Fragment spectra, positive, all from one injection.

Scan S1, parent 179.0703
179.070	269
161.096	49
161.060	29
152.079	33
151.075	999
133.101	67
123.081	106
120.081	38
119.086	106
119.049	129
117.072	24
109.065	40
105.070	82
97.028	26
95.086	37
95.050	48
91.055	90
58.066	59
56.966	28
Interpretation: Composition C10H11O3+; not identified further. Observed at 2.3 min.
Peak formulas, by exact mass: 91.055 = C7H7+ loss of C3H4O3 | 95.050 = C6H7O+ loss of C4H4O2 | 105.070 = C8H9+ loss of C2H2O3 | 109.065 = C7H9O+ loss of C3H2O2 | 119.049 = C8H7O+ loss of C2H4O2 | 123.081 = C8H11O+ loss of C2O2 | 151.075 = C9H11O2+ loss of CO | 179.070 = C10H11O3+ (precursor)

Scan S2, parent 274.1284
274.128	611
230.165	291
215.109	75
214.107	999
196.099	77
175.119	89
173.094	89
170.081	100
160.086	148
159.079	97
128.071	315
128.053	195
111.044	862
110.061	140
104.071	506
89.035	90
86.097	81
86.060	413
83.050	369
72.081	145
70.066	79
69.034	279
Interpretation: Composition C12H20NO6+; not identified further. Observed at 2.4 min.
Peak formulas, by exact mass: 69.034 = C4H5O+ | 70.066 = C4H8N+ | 72.081 = C4H10N+ | 83.050 = C5H7O+ | 86.060 = C4H8NO+ | 86.097 = C5H12N+ | 104.071 = C4H10NO2+ | 110.061 = C6H8NO+ | 111.044 = C6H7O2+ | 128.071 = C6H10NO2+ | 170.081 = C8H12NO3+ | 214.107 = C10H16NO4+ loss of C2H4O2 | 274.128 = C12H20NO6+ (precursor)

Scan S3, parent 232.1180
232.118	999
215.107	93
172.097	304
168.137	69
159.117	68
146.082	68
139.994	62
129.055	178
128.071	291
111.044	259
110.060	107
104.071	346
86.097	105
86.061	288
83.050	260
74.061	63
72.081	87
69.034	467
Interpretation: Composition C10H18NO5+; not identified further. Observed at 2.4 min.
Peak formulas, by exact mass: 69.034 = C4H5O+ | 72.081 = C4H10N+ | 74.061 = C3H8NO+ | 83.050 = C5H7O+ | 86.061 = C4H8NO+ | 86.097 = C5H12N+ | 104.071 = C4H10NO2+ | 110.060 = C6H8NO+ | 111.044 = C6H7O2+ | 128.071 = C6H10NO2+ | 129.055 = C6H9O3+ | 146.082 = C6H12NO3+ loss of C4H6O2 | 172.097 = C8H14NO3+ loss of C2H4O2 | 232.118 = C10H18NO5+ (precursor)

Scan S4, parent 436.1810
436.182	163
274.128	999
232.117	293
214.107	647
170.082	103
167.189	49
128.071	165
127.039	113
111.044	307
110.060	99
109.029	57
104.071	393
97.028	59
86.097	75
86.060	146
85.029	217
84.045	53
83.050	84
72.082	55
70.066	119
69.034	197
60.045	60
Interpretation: Ion formula probably C18H30NO11+. Observed at 2.4 min.
Peak formulas, by exact mass: 60.045 = C2H6NO+ | 69.034 = C4H5O+ | 70.066 = C4H8N+ | 72.082 = C4H10N+ | 83.050 = C5H7O+ | 84.045 = C4H6NO+ | 85.029 = C4H5O2+ | 86.060 = C4H8NO+ | 86.097 = C5H12N+ | 97.028 = C5H5O2+ | 104.071 = C4H10NO2+ | 109.029 = C6H5O2+ | 110.060 = C6H8NO+ | 111.044 = C6H7O2+ | 127.039 = C6H7O3+ | 128.071 = C6H10NO2+ | 170.082 = C8H12NO3+ | 214.107 = C10H16NO4+ | 232.117 = C10H18NO5+ | 274.128 = C12H20NO6+ | 436.182 = C18H30NO11+ (precursor)

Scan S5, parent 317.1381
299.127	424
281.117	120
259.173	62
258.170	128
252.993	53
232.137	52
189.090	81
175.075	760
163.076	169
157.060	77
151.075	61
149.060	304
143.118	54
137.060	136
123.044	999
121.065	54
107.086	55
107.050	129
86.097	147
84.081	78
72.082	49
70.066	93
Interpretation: Level 4: C18H21O5+. Observed at 2.5 min.
Peak formulas, by exact mass: 107.050 = C7H7O+ | 107.086 = C8H11+ | 121.065 = C8H9O+ | 123.044 = C7H7O2+ | 137.060 = C8H9O2+ | 149.060 = C9H9O2+ | 151.075 = C9H11O2+ | 163.076 = C10H11O2+ | 175.075 = C11H11O2+ | 281.117 = C18H17O3+ loss of 2 H2O | 299.127 = C18H19O4+ loss of H2O

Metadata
Species: Rattus norvegicus
Acquired on: Q Exactive
Treatment: prebiotic diet (GOS and polydextrose)
Material: feces
Latitude and longitude as deposited: 42.06 N, 87.67 W
Time: time point 2
Extract: methanol-water methanol-water (1:1)
Method: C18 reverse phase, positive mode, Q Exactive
Strain: Sprague Dawley
Study: ONR Primary - Stool and Plasma
Keywords: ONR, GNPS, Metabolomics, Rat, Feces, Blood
